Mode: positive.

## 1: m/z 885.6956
177.164:100[C13H21+] 425.342:41[C29H45O2+] 379.337:17[C28H43+] 203.180:17[C15H23+] 189.164:15[C14H21+] 178.168:15 397.347:13[C28H45O+] 426.346:12 249.185:12[C16H25O2+] 235.170:6[C15H23O2+]
-> Ion formula C58H93O6+; adduct and structure open. Confidence 0.93. tR 28.3 min.

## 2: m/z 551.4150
307.230:100[C16H35O3S+] 289.220:45[C16H33O2S+] 551.417:40[C30H63O4S2+ precursor] 308.234:19 217.162:14[C12H25OS+] 245.194:14[C14H29OS+] 290.223:8 77.006:7[C2H5OS+] 309.229:5 259.210:5[C15H31OS+]
-> Likely formula C30H62O4S2 ([M+H]+, ion C30H63O4S2+). Confidence 0.91. tR 28.4 min.
Ranked candidates for C30H62O4S2 [M+H]+: 0.19 CCCCCCCCCCCCS(=O)CCOCCOCCS(=O)CCCCCCCCCCCC (in silico); 0.81 none of these

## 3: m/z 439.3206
187.148:100[C14H19+] 205.159:65[C14H21O+] 135.081:59[C9H11O+] 177.164:49[C13H21+] 189.164:47[C14H21+] 201.164:42[C15H21+] 203.180:38[C15H23+] 437.398:35 309.258:33[C23H33+] 393.316:26[C28H41O+]
-> Ion formula C29H43O3+; adduct and structure open. Confidence 0.97. tR 28.5 min.

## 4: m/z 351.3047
281.227:100[C21H29+] 351.305:95[C26H39+ precursor] 213.165:49[C16H21+] 255.211:49[C19H27+] 219.175:48 81.070:44[C6H9+] 95.086:42[C7H11+] 107.086:41[C8H11+] 199.149:38[C15H19+] 215.180:37[C16H23+]
-> Ion formula C26H39+; adduct and structure open. Confidence 0.94. tR 28.6 min.

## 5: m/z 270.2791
270.280:100[C17H36NO+ precursor] 214.217:18[C13H28NO+] 130.159:8[C8H20N+] 215.220:3 158.155:1[C9H20NO+] 69.070:1[C5H9+] 200.202:1[C12H26NO+] 83.086:1[C6H11+] 71.086:1[C5H11+] 131.162:1
-> Likely formula C17H35NO ([M+H]+, ion C17H36NO+). Confidence 0.94. tR 28.8 min.

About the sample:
MS platform: maXis
Preparation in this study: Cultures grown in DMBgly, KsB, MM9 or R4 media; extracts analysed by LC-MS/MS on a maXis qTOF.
Run details: medium: KsB; run type: medium control
Title: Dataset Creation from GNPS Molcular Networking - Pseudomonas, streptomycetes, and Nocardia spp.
